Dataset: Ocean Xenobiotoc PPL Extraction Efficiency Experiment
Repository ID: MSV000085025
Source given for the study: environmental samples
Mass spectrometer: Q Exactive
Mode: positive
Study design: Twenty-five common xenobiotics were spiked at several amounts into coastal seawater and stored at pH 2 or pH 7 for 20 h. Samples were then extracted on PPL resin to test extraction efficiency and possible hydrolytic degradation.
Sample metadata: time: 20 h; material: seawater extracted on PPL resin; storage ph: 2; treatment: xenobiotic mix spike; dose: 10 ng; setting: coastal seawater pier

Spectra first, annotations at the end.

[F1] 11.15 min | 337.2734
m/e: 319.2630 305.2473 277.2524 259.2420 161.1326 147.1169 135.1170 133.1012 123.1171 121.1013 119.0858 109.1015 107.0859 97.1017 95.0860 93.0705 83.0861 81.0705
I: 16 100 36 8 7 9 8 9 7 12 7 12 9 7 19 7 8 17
ion: [C21H35O2+ (loss of H2O)] [C20H33O2+ (loss of CH4O)] [C19H33O+ (loss of C2H4O2)] [C19H31+ (loss of C2H6O3)] [C12H17+] [C11H15+] [C10H15+] - [C9H15+] - [C9H11+] [C8H13+] [C8H11+] [C7H13+] [C7H11+] [C7H9+] [C6H11+] [C6H9+]
[F2] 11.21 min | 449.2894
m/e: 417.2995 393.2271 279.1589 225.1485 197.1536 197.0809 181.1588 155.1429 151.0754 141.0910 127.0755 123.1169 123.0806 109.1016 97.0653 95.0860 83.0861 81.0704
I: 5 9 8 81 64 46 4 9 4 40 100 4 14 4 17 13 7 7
ion: - [C22H33O6+ (loss of C4H8)] [C16H23O4+] [C13H21O3+] [C12H21O2+] [C10H13O4+] [C12H21O+] [C10H19O+] [C9H11O2+] [C8H13O2+] [C7H11O2+] [C9H15+] [C8H11O+] [C8H13+] [C6H9O+] [C7H11+] [C6H11+] [C6H9+]
[F3] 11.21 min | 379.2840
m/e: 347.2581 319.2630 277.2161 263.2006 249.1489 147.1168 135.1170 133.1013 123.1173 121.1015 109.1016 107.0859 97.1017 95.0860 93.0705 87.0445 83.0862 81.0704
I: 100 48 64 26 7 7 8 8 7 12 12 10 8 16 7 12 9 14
ion: [C22H35O3+ (loss of CH4O)] [C21H35O2+ (loss of C2H4O2)] [C18H29O2+] [C17H27O2+] [C15H21O3+] [C11H15+] [C10H15+] - [C9H15+] - [C8H13+] [C8H11+] [C7H13+] [C7H11+] [C7H9+] [C4H7O2+] [C6H11+] [C6H9+]
[F4] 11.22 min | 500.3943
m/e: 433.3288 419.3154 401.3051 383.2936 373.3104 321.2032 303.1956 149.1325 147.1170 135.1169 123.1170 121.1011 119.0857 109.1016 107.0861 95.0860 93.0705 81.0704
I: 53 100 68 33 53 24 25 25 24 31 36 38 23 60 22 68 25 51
ion: - [C26H43O4+ (loss of C2H11NO2)] [C26H41O3+ (loss of C2H13NO3)] - [C25H41O2+] - - [C11H17+] [C11H15+] [C10H15+] [C9H15+] - [C9H11+] [C8H13+] [C8H11+] [C7H11+] [C7H9+] [C6H9+]
[F5] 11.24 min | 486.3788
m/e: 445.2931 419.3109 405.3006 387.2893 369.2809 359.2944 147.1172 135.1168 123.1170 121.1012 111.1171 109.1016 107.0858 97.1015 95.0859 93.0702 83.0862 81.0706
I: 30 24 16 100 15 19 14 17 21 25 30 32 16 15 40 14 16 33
ion: - - [C25H41O4+ (loss of C2H11NO2)] [C25H39O3+ (loss of C2H13NO3)] - [C24H39O2+] [C11H15+] [C10H15+] [C9H15+] - [C8H15+] [C8H13+] [C8H11+] [C7H13+] [C7H11+] [C7H9+] [C6H11+] [C6H9+]
[F6] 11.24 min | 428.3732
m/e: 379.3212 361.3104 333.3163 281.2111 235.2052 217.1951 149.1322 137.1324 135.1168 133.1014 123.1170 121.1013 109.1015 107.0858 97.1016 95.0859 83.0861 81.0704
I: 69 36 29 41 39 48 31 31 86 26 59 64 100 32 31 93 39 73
ion: [C24H43O3+ (loss of CH7NO)] [C24H41O2+ (loss of CH9NO2)] [C23H41O+ (loss of C2H9NO3)] - [C16H27O+] [C16H25+] [C11H17+] [C10H17+] [C10H15+] - [C9H15+] - [C8H13+] [C8H11+] [C7H13+] [C7H11+] [C6H11+] [C6H9+]
[F7] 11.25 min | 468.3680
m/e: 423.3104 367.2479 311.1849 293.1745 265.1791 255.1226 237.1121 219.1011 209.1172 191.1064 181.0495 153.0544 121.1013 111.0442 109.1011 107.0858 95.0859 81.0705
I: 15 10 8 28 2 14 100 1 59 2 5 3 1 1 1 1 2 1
ion: [C25H43O5+ (loss of C2H7N)] [C21H35O5+] - - - [C13H19O5+] [C13H17O4+] - [C12H17O3+] - [C9H9O4+] - - - - - - -
[F8] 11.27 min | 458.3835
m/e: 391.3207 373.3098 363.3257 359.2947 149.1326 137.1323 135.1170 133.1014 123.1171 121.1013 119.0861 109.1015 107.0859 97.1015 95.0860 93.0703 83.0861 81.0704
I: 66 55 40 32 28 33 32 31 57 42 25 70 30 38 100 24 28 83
ion: [C25H43O3+ (loss of CH9NO2)] [C25H41O2+ (loss of CH11NO3)] [C24H43O2+ (loss of C2H9NO3)] [C24H39O2+ (loss of C2H13NO3)] [C11H17+] [C10H17+] [C10H15+] - [C9H15+] - [C9H11+] [C8H13+] [C8H11+] [C7H13+] [C7H11+] [C7H9+] [C6H11+] [C6H9+]
[F9] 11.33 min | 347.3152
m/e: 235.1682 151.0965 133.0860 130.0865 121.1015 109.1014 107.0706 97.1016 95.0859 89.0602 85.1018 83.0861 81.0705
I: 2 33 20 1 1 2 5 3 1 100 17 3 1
ion: - [C6H15O4+] - - - - [C4H11O3+] - - - [C6H13+] - -
[F10] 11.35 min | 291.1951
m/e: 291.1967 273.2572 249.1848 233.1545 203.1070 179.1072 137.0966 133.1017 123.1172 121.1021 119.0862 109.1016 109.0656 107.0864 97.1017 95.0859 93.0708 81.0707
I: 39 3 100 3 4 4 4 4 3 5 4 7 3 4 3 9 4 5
ion: [C18H27O3+ precursor] - [C16H25O2+ (loss of C2H2O)] - [C13H15O2+ (loss of C5H12O)] - - - - - - [C8H13+] - - - [C7H11+] [C7H9+] [C6H9+]
[F11] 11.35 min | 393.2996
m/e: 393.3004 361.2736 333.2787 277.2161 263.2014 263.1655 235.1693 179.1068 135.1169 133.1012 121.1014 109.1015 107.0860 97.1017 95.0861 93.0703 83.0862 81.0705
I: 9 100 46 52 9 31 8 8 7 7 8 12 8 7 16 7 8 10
ion: [C24H41O4+ precursor] [C23H37O3+ (loss of CH4O)] [C22H37O2+ (loss of C2H4O2)] [C18H29O2+] [C17H27O2+] [C16H23O3+] [C15H23O2+] [C11H15O2+] [C10H15+] - - [C8H13+] [C8H11+] [C7H13+] [C7H11+] [C7H9+] [C6H11+] [C6H9+]
[F12] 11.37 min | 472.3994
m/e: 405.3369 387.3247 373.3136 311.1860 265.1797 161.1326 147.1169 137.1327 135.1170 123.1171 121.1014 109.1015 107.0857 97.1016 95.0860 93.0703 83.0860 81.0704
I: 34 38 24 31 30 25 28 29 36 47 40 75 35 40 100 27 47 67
ion: [C26H45O3+ (loss of CH9NO2)] - - - - [C12H17+] [C11H15+] [C10H17+] [C10H15+] [C9H15+] - [C8H13+] [C8H11+] [C7H13+] [C7H11+] [C7H9+] [C6H11+] [C6H9+]
[F13] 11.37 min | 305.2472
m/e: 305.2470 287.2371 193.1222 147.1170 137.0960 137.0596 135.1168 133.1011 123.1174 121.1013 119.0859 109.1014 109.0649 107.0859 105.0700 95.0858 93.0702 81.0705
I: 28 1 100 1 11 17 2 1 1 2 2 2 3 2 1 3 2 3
ion: [C20H33O2+ precursor] - [C12H17O2+] - [C9H13O+] [C8H9O2+] - - - - - - - - - - - -
[F14] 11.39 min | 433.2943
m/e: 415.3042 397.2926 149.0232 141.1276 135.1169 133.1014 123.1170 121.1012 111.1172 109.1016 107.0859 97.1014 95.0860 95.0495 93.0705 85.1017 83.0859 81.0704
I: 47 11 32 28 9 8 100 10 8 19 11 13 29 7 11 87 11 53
ion: - - [C8H5O3+] [C9H17O+] [C10H15+] - [C9H15+] - [C8H15+] [C8H13+] [C8H11+] [C7H13+] [C7H11+] [C6H7O+] [C7H9+] [C6H13+] [C6H11+] [C6H9+]
[F15] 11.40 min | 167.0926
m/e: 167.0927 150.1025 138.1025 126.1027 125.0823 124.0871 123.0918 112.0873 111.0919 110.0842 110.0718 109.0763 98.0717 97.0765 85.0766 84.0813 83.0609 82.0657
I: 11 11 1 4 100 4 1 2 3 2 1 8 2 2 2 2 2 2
ion: [C7H11N4O+ precursor] - - - [C5H9N4+ (loss of C2H2O)] [C6H10N3+ (loss of HNCO)] - - - - - [C6H9N2+ (loss of CH2N2O)] - - - - - -
[F16] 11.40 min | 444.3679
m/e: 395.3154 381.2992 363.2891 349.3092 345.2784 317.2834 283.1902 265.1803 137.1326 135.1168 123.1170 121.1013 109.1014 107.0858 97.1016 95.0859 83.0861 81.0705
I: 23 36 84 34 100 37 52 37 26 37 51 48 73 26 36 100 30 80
ion: [C24H43O4+ (loss of CH7NO)] - - - - - - - [C10H17+] [C10H15+] [C9H15+] - [C8H13+] [C8H11+] [C7H13+] [C7H11+] [C6H11+] [C6H9+]
[F17] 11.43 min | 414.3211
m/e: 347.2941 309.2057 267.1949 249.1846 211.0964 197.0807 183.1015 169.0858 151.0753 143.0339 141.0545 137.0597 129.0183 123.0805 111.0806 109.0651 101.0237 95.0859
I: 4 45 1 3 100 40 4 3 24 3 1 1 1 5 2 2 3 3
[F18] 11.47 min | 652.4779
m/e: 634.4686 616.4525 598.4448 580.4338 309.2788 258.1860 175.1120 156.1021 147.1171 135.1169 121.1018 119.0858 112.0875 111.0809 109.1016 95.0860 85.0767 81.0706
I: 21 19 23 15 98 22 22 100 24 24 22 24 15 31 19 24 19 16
ion: [C37H64NO7+ (loss of H2O)] - [C34H62O8+•] [C34H60O7+•] [C20H37O2+] [C17H24NO+] [C12H15O+] [C8H14NO2+] [C11H15+] [C10H15+] - [C9H11+] - [C7H11O+] [C8H13+] [C7H11+] - [C6H9+]
[F19] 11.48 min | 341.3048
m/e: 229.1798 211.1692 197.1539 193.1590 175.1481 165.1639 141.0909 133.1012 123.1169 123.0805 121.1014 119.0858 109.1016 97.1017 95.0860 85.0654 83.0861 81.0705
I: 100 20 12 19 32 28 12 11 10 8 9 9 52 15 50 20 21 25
ion: [C13H25O3+] [C13H23O2+] [C12H21O2+] - [C13H19+] [C12H21+] [C8H13O2+] - [C9H15+] [C8H11O+] - [C9H11+] [C8H13+] [C7H13+] [C7H11+] [C5H9O+] [C6H11+] [C6H9+]
[F20] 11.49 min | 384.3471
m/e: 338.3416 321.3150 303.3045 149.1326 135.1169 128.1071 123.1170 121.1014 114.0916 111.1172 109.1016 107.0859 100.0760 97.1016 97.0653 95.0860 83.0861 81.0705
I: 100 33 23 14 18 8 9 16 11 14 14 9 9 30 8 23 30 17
ion: [C22H44NO+ (loss of CH2O2)] [C22H41O+ (loss of CH5NO2)] [C22H39+ (loss of CH7NO3)] [C11H17+] [C10H15+] [C7H14NO+] [C9H15+] - [C6H12NO+] [C8H15+] [C8H13+] [C8H11+] [C5H10NO+] [C7H13+] [C6H9O+] [C7H11+] [C6H11+] [C6H9+]

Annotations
F1 (337.2734): The ion is C21H37O3+. Confidence 1.00.
F2 (449.2894): The ion is C26H41O6+. Confidence 0.91.
F3 (379.2840): The ion is C23H39O4+. Confidence 1.00.
F4 (500.3943): Ion C28H54NO6+, likely [M+NH4]+ of C28H50O6; structure open. Confidence 0.98.
F5 (486.3788): Ion C27H52NO6+, likely [M+NH4]+ of C27H48O6; structure open. Confidence 0.95.
F6 (428.3732): Ion C25H50NO4+, likely [M+NH4]+ of C25H46O4; structure open.
F7 (468.3680): The ion is C27H50NO5+. This ion alone may not settle the call.
F8 (458.3835): The ion is C26H52NO5+.
F9 (347.3152): The ion is C20H43O4+. Class: Organooxygen compounds. Confidence 1.00.
F10 (291.1951): The ion is C18H27O3+. This ion alone may not settle the call. Confidence 0.95.
F11 (393.2996): The ion is C24H41O4+.
F12 (472.3994): Ion C27H54NO5+, likely [M+NH4]+ of C27H50O5; structure open. Confidence 0.94.
F13 (305.2472): The ion is C20H33O2+.
F14 (433.2943): The ion is C26H41O5+. Confidence 0.97.
F15 (167.0926): The ion is C7H11N4O+. Class: Organonitrogen compounds. Confidence 0.98.
F16 (444.3679): Ion C25H50NO5+, likely [M+NH4]+ of C25H46O5; structure open. Class: Fatty Acyls.
F17 (414.3211): No annotation.
F18 (652.4779): The ion is C37H66NO8+.
F19 (341.3048): The ion is C21H41O3+. Class: Fatty Acyls. Confidence 1.00.
F20 (384.3471): Ion C23H46NO3+, likely [M+H]+ of C23H45NO3; structure open.
Ranked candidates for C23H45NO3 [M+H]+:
- 23-amino-23-oxotricosanoic acid, NC(=O)CCCCCCCCCCCCCCCCCCCCCC(=O)O: 14%
- not listed: 86%
